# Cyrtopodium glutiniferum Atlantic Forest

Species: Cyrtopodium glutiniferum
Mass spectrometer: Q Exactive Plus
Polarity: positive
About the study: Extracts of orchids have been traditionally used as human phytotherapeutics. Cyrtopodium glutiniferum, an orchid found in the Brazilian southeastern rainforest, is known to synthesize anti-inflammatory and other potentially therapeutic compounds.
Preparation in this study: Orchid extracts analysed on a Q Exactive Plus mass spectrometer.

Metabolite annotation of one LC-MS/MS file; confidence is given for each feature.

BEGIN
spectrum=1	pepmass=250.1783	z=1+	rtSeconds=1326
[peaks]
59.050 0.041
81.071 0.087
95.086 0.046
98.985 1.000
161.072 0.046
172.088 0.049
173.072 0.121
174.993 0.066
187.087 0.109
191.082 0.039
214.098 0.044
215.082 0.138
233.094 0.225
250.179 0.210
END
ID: Unassigned.

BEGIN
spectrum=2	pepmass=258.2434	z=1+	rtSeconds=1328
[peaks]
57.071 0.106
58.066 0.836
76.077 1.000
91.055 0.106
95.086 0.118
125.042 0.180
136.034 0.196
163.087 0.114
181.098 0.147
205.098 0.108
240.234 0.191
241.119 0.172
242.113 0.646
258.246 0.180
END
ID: Likely formula C15H31NO2 ([M+H]+, ion C15H32NO2+). Likely class: Fatty Acyls.
Possible structures for C15H31NO2 [M+H]+ (probability): Lauric isopropanolamide, CCCCCCCCCCCC(=O)NCC(C)O: 0.10 | none of these: 0.90
Fragment ions: m/z 258.246 C15H32NO2+ precursor | m/z 240.234 C15H30NO+ | m/z 95.086 C7H11+ | m/z 91.055 C7H7+ | m/z 76.077 C3H10NO+ | m/z 58.066 C3H8N+ | m/z 57.071 C4H9+

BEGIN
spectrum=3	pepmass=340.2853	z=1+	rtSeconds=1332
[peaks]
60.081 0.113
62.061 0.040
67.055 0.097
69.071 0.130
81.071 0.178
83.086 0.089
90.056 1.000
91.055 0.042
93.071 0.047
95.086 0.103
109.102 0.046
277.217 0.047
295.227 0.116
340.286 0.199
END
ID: Likely formula C20H37NO3 ([M+H]+, ion C20H38NO3+). Likely class: Carboxylic acids and derivatives.
Fragment ions: m/z 340.286 C20H38NO3+ precursor | m/z 277.217 C18H29O2+ | m/z 109.102 C8H13+ | m/z 95.086 C7H11+ | m/z 93.071 C7H9+ | m/z 91.055 C7H7+ | m/z 90.056 C3H8NO2+ | m/z 83.086 C6H11+ | m/z 81.071 C6H9+ | m/z 69.071 C5H9+ | m/z 67.055 C5H7+ | m/z 62.061 C2H8NO+ | m/z 60.081 C3H10N+

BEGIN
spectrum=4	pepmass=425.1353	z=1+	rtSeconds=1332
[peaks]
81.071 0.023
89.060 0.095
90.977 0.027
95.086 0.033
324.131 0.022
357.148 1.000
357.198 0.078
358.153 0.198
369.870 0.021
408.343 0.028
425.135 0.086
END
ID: Unknown.

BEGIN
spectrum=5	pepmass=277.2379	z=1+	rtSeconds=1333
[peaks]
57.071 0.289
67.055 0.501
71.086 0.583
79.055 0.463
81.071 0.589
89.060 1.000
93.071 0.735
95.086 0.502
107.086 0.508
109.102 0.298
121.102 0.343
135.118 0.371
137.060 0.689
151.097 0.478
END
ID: Likely formula C15H32O4 ([M+H]+, ion C15H33O4+).
Fragment ions: m/z 151.097 C6H15O4+ | m/z 135.118 C10H15+ | m/z 121.102 C9H13+ | m/z 109.102 C8H13+ | m/z 107.086 C8H11+ | m/z 95.086 C7H11+ | m/z 93.071 C7H9+ | m/z 81.071 C6H9+ | m/z 79.055 C6H7+ | m/z 71.086 C5H11+ | m/z 67.055 C5H7+ | m/z 57.071 C4H9+

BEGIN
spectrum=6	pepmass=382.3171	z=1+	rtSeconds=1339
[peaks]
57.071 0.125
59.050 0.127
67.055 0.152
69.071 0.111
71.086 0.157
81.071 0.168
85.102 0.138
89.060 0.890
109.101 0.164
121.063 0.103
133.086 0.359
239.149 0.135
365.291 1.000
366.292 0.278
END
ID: Likely formula C19H40O6 ([M+NH4]+, ion C19H44NO6+).
Possible structures for C19H40O6 [M+NH4]+ (probability): 3,6,9,12,15-Pentaoxatetracosan-1-ol, CCCCCCCCCOCCOCCOCCOCCOCCO: 0.31 | CC(C)CCCCCCOCCOCCOCCOCCOCCO: 0.06 | CCC(C)CCCCCOCCOCCOCCOCCOCCO: 0.05 | none of these: 0.58
Fragment ions: m/z 365.291 C19H41O6+ | m/z 239.149 C10H23O6+ | m/z 133.086 C6H13O3+ | m/z 109.101 C8H13+ | m/z 89.060 C4H9O2+ | m/z 85.102 C6H13+ | m/z 81.071 C6H9+ | m/z 71.086 C5H11+ | m/z 69.071 C5H9+ | m/z 67.055 C5H7+ | m/z 59.050 C3H7O+ | m/z 57.071 C4H9+

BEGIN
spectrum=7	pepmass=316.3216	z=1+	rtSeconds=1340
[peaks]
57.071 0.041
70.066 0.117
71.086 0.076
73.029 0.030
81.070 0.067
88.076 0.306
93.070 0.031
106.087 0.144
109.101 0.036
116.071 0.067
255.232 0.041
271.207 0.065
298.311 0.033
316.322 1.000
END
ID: The ion is C19H42NO2+.
Fragment ions: m/z 316.322 C19H42NO2+ precursor | m/z 109.101 C8H13+ | m/z 93.070 C7H9+ | m/z 81.070 C6H9+ | m/z 73.029 C3H5O2+ | m/z 71.086 C5H11+ | m/z 57.071 C4H9+

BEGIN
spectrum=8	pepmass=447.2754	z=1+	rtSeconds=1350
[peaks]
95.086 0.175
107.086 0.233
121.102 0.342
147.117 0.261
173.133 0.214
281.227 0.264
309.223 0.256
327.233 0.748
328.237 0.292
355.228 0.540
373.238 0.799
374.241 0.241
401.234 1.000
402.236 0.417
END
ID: The ion is C26H39O6+.
Fragment ions: m/z 401.234 C24H33O5+ | m/z 373.238 C23H33O4+ | m/z 355.228 C23H31O3+ | m/z 327.233 C22H31O2+ | m/z 309.223 C22H29O+ | m/z 173.133 C13H17+ | m/z 147.117 C11H15+ | m/z 121.102 C9H13+ | m/z 107.086 C8H11+ | m/z 95.086 C7H11+

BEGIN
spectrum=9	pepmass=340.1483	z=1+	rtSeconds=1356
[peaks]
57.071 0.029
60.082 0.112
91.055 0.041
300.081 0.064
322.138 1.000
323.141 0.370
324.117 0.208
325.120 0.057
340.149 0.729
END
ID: Not annotated.

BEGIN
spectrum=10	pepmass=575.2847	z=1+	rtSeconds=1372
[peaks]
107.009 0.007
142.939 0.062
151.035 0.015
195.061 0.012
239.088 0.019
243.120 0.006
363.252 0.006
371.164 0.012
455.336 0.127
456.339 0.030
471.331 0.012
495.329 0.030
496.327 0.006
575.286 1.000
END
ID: No confident match or formula.

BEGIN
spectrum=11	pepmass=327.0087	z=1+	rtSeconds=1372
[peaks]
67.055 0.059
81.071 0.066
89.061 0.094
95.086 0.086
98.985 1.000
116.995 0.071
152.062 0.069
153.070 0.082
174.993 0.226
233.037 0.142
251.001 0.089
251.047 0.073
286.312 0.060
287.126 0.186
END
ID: Formula C9H18Cl3O4P, ion [M+H]+. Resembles Tris(1-chloro-2-propyl)phosphate (CC(CCl)OP(=O)(OC(C)CCl)OC(C)CCl) but not peak for peak; possibly an isomer.

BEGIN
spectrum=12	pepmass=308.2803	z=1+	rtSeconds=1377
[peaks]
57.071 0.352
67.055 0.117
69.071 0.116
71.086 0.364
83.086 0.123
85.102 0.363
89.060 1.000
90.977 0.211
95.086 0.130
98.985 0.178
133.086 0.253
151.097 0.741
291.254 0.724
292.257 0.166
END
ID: Likely formula C16H34O4 ([M+NH4]+, ion C16H38NO4+). Likely class: Organooxygen compounds.
Possible structures for C16H34O4 [M+NH4]+ (probability): 2-[2-(2-decoxyethoxy)ethoxy]ethanol, CCCCCCCCCCOCCOCCOCCO: 0.49 | 2-[2-[2-(8-methylnonoxy)ethoxy]ethoxy]ethanol, CC(C)CCCCCCCOCCOCCOCCO: 0.14 | 2-[2-[2-(3-methylnonoxy)ethoxy]ethoxy]ethanol, CCCCCCC(C)CCOCCOCCOCCO: 0.06 | 2-[2-[2-(7-methylnonoxy)ethoxy]ethoxy]ethanol, CCC(C)CCCCCCOCCOCCOCCO: 0.04 | none of these: 0.27
Fragment ions: m/z 291.254 C16H35O4+ | m/z 151.097 C6H15O4+ | m/z 95.086 C7H11+ | m/z 85.102 C6H13+ | m/z 83.086 C6H11+ | m/z 71.086 C5H11+ | m/z 69.071 C5H9+ | m/z 67.055 C5H7+ | m/z 57.071 C4H9+

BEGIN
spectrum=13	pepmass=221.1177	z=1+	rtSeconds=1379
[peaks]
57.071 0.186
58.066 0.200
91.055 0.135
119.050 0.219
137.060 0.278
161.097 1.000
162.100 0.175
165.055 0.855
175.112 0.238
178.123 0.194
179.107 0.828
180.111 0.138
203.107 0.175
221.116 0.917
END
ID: No confident match or formula.

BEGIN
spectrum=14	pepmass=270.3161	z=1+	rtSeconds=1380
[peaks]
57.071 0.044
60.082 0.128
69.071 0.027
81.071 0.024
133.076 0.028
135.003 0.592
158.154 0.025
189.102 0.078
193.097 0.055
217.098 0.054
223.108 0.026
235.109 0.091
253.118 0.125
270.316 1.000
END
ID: Unassigned.

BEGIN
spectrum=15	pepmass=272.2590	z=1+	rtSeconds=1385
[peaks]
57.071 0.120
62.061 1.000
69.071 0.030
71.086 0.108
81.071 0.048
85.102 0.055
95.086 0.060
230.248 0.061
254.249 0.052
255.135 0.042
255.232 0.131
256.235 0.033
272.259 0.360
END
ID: NAE 14:0, C16H33NO2, [M+H]+; N-acylethanolamine by its class-specific fragments. The spectrum gives chain length, not branching or attachment site.
Fragment ions: m/z 272.259 C16H34NO2+ precursor | m/z 254.249 C16H32NO+ | m/z 230.248 C14H32NO+ | m/z 95.086 C7H11+ | m/z 85.102 C6H13+ | m/z 81.071 C6H9+ | m/z 71.086 C5H11+ | m/z 62.061 C2H8NO+ | m/z 57.071 C4H9+

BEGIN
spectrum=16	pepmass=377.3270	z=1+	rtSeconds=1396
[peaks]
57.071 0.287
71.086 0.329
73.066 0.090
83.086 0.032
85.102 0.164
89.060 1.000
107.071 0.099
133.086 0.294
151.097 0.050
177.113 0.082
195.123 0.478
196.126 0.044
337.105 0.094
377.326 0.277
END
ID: The ion is C21H45O5+. Likely class: Organooxygen compounds.
Fragment ions: m/z 377.326 C21H45O5+ precursor | m/z 195.123 C8H19O5+ | m/z 151.097 C6H15O4+ | m/z 107.071 C4H11O3+ | m/z 85.102 C6H13+ | m/z 73.066 C4H9O+ | m/z 71.086 C5H11+ | m/z 57.071 C4H9+

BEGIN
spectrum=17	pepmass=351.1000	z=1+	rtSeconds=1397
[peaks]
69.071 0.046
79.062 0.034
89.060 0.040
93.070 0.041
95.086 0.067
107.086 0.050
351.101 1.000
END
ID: Likely formula C19H20O4 ([M+K]+, ion C19H20KO4+). This ion alone may not settle the call.
Fragment ions: m/z 351.101 C19H20KO4+ precursor | m/z 107.086 C8H11+ | m/z 95.086 C7H11+ | m/z 93.070 C7H9+ | m/z 69.071 C5H9+

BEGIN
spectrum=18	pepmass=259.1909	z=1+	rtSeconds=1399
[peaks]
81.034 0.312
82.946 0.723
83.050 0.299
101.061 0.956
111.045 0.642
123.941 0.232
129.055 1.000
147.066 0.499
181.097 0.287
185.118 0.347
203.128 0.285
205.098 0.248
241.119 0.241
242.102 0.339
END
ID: Likely formula C14H26O4 ([M+H]+, ion C14H27O4+).
Possible structures for C14H26O4 [M+H]+ (probability): dibutyladipate, CCCCOC(=O)CCCCC(=O)OCCCC: 0.15 | Diisobutyl adipate, CC(C)COC(=O)CCCCC(=O)OCC(C)C: 0.11 | none of these: 0.74
Fragment ions: m/z 203.128 C10H19O4+ | m/z 185.118 C10H17O3+ | m/z 147.066 C6H11O4+ | m/z 129.055 C6H9O3+ | m/z 111.045 C6H7O2+ | m/z 101.061 C5H9O2+ | m/z 83.050 C5H7O+ | m/z 81.034 C5H5O+

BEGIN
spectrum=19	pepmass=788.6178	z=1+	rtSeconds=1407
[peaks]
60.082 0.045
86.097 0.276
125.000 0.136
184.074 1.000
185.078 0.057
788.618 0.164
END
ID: PC 36:1, C44H86NO8P, [M+H]+; phosphatidylcholine by its class-specific fragments. Only the total of carbons and double bonds is known.
Fragment ions: m/z 788.618 C44H87NO8P+ precursor | m/z 184.074 C5H15NO4P+ | m/z 125.000 C2H6O4P+ | m/z 86.097 C5H12N+ | m/z 60.082 C3H10N+

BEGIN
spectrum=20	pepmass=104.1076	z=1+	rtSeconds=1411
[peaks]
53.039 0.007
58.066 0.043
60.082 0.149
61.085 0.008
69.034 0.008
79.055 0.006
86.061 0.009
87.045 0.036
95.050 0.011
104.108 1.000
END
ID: The ion is C5H14NO+. May be an in-source fragment.
Fragment ions: m/z 104.108 C5H14NO+ precursor | m/z 60.082 C3H10N+ | m/z 58.066 C3H8N+ | m/z 53.039 C4H5+

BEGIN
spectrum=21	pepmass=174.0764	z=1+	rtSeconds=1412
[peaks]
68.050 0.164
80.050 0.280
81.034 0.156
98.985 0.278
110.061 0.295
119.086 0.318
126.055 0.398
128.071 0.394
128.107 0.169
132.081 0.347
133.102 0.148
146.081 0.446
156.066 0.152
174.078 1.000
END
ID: Tentative composition C7H12NO4+.
Fragment ions: m/z 174.078 C7H12NO4+ precursor | m/z 156.066 C7H10NO3+ | m/z 146.081 C6H12NO3+ | m/z 128.071 C6H10NO2+ | m/z 126.055 C6H8NO2+ | m/z 110.061 C6H8NO+ | m/z 81.034 C5H5O+ | m/z 80.050 C5H6N+ | m/z 68.050 C4H6N+

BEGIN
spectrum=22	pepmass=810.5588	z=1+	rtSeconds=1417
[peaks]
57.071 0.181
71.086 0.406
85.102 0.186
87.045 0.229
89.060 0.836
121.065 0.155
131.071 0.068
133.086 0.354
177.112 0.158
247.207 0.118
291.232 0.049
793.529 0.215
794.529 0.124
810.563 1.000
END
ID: Likely formula C41H76O14 ([M+NH4]+, ion C41H80NO14+). Likely class: Phenol ethers.
Possible structures for C41H76O14 [M+NH4]+ (probability): CCCCCCCCCc1ccc(OCCOCCOCCOCCOCCOCCOCCOCCOCCOCCOCCOCCOCCO)cc1: 0.46 | CCCCCCC(C)(C)c1ccc(OCCOCCOCCOCCOCCOCCOCCOCCOCCOCCOCCOCCOCCO)cc1: 0.07 | CCC(C)CCC(CC)c1ccc(OCCOCCOCCOCCOCCOCCOCCOCCOCCOCCOCCOCCOCCO)cc1: 0.05 | CCCCCC(C)(CC)c1ccc(OCCOCCOCCOCCOCCOCCOCCOCCOCCOCCOCCOCCOCCO)cc1: 0.04 | none of these: 0.38
Fragment ions: m/z 810.563 C41H80NO14+ precursor | m/z 794.529 C40H76NO14+ | m/z 247.207 C17H27O+ | m/z 177.112 C8H17O4+ | m/z 133.086 C6H13O3+ | m/z 131.071 C6H11O3+ | m/z 121.065 C8H9O+ | m/z 89.060 C4H9O2+ | m/z 87.045 C4H7O2+ | m/z 85.102 C6H13+ | m/z 71.086 C5H11+ | m/z 57.071 C4H9+

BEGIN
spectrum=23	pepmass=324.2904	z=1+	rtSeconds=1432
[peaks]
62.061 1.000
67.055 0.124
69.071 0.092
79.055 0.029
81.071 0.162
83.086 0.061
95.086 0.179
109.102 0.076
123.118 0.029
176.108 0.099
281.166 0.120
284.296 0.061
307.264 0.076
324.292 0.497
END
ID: Lipid NAE 18:2 (C20H37NO2, [M+H]+); chains and positions are not fixed.
Fragment ions: m/z 324.292 C20H38NO2+ precursor | m/z 307.264 C20H35O2+ | m/z 109.102 C8H13+ | m/z 95.086 C7H11+ | m/z 83.086 C6H11+ | m/z 81.071 C6H9+ | m/z 69.071 C5H9+ | m/z 67.055 C5H7+ | m/z 62.061 C2H8NO+

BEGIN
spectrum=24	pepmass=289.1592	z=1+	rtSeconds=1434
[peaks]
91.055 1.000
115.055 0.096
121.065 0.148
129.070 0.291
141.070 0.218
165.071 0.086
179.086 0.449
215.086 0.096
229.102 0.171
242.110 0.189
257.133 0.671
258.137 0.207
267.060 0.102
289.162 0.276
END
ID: The ion is C21H21O+.
Fragment ions: m/z 289.162 C21H21O+ precursor | m/z 257.133 C20H17+ | m/z 242.110 C19H14+• | m/z 229.102 C18H13+ | m/z 215.086 C17H11+ | m/z 179.086 C14H11+ | m/z 165.071 C13H9+ | m/z 141.070 C11H9+ | m/z 129.070 C10H9+ | m/z 121.065 C8H9O+ | m/z 115.055 C9H7+ | m/z 91.055 C7H7+

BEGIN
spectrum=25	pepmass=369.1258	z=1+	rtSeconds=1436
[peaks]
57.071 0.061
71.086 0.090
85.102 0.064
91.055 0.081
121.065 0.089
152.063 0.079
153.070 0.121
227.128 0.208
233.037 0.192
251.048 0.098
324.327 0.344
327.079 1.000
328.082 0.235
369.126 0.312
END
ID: Likely formula C21H21O4P ([M+H]+, ion C21H22O4P+). Likely class: Organic phosphoric acids and derivatives.
Fragment ions: m/z 369.126 C21H22O4P+ precursor | m/z 327.079 C18H16O4P+ | m/z 251.048 C12H12O4P+ | m/z 233.037 C12H10O3P+ | m/z 153.070 C12H9+ | m/z 121.065 C8H9O+ | m/z 91.055 C7H7+ | m/z 85.102 C6H13+ | m/z 71.086 C5H11+ | m/z 57.071 C4H9+

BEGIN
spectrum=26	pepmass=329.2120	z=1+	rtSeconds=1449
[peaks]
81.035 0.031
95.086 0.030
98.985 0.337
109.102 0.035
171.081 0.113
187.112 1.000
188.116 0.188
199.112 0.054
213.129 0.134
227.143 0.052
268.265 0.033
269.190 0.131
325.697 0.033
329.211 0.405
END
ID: Likely formula C21H28O3 ([M+H]+, ion C21H29O3+). Likely class: Prenol lipids.
Possible structures for C21H28O3 [M+H]+ (probability): methyl 7-oxodehydroabietate, COC(=O)C1(C)CCCC2(C)c3ccc(C(C)C)cc3C(=O)CC12: 0.49 | COC(=O)C1(C)CCCC2(C)c3cc(O)c(C(C)C)cc3C=CC12: 0.14 | C=C(C)c1cc(O)cc2c1CCC1C(C)(C(=O)OC)CCCC21C: 0.06 | none of these: 0.31
Fragment ions: m/z 329.211 C21H29O3+ precursor | m/z 213.129 C15H17O+ | m/z 199.112 C14H15O+ | m/z 187.112 C13H15O+ | m/z 171.081 C12H11O+

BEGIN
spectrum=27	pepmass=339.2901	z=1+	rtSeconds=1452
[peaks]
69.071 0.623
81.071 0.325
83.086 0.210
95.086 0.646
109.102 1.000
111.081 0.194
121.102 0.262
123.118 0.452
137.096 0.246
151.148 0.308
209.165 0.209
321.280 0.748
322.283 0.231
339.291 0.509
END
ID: The ion is C21H39O3+.
Fragment ions: m/z 339.291 C21H39O3+ precursor | m/z 321.280 C21H37O2+ | m/z 151.148 C11H19+ | m/z 137.096 C9H13O+ | m/z 123.118 C9H15+ | m/z 121.102 C9H13+ | m/z 111.081 C7H11O+ | m/z 109.102 C8H13+ | m/z 95.086 C7H11+ | m/z 83.086 C6H11+ | m/z 81.071 C6H9+ | m/z 69.071 C5H9+

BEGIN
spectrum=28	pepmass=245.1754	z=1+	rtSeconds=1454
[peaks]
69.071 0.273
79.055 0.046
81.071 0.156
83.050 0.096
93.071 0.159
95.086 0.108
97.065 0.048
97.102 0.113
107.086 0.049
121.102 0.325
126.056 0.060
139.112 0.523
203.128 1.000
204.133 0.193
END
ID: Likely formula C13H24O4 ([M+H]+, ion C13H25O4+).
Fragment ions: m/z 203.128 C10H19O4+ | m/z 139.112 C9H15O+ | m/z 121.102 C9H13+ | m/z 107.086 C8H11+ | m/z 97.102 C7H13+ | m/z 97.065 C6H9O+ | m/z 95.086 C7H11+ | m/z 93.071 C7H9+ | m/z 83.050 C5H7O+ | m/z 81.071 C6H9+ | m/z 79.055 C6H7+ | m/z 69.071 C5H9+

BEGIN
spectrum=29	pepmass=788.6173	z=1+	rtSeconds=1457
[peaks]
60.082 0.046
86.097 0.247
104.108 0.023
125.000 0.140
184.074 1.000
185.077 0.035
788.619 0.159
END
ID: Level 3: PC 36:1 | C44H86NO8P | [M+H]+.
Fragment ions: m/z 788.619 C44H87NO8P+ precursor | m/z 184.074 C5H15NO4P+ | m/z 125.000 C2H6O4P+ | m/z 86.097 C5H12N+ | m/z 60.082 C3H10N+

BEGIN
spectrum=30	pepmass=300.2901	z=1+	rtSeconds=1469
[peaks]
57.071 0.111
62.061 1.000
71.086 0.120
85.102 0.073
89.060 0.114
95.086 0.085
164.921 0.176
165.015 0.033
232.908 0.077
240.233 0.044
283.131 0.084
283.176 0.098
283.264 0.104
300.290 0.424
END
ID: Level 3: NAE 16:0 | C18H37NO2 | [M+H]+. The spectrum gives chain length, not branching or attachment site.
Fragment ions: m/z 300.290 C18H38NO2+ precursor | m/z 283.264 C18H35O2+ | m/z 240.233 C15H30NO+ | m/z 95.086 C7H11+ | m/z 85.102 C6H13+ | m/z 71.086 C5H11+ | m/z 62.061 C2H8NO+ | m/z 57.071 C4H9+

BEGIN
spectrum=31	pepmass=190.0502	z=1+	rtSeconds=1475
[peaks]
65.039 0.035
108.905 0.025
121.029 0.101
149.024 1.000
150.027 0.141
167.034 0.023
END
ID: The ion is C10H8NO3+.
Fragment ions: m/z 149.024 C8H5O3+ | m/z 121.029 C7H5O2+

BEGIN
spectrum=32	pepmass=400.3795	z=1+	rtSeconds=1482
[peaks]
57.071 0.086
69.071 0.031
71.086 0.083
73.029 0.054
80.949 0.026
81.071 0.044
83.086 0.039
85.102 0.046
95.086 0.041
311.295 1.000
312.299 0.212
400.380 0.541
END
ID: Likely formula C24H50NO3 ([M]+, ion C24H50NO3+).
Possible structures for C24H50NO3 [M]+ (probability): 2-hydroxyethyl-dimethyl-(2-octadecanoyloxyethyl)azanium, CCCCCCCCCCCCCCCCCC(=O)OCC[N+](C)(C)CCO: 0.49 | none of these: 0.51
Fragment ions: m/z 400.380 C24H50NO3+ precursor | m/z 311.295 C20H39O2+ | m/z 95.086 C7H11+ | m/z 85.102 C6H13+ | m/z 81.071 C6H9+ | m/z 73.029 C3H5O2+ | m/z 71.086 C5H11+ | m/z 57.071 C4H9+

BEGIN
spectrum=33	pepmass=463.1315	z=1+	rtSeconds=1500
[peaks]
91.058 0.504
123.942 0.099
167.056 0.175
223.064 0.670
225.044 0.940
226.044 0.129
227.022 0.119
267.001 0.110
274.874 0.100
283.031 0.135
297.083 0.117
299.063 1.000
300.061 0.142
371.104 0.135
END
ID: The ion is C23H22F3N2O3S+.
Fragment ions: m/z 299.063 C16H13NO3S+• | m/z 297.083 C17H15NO2S+• | m/z 283.031 C15H9NO3S+• | m/z 223.064 C14H9NO2+• | m/z 91.058 C4H11S+
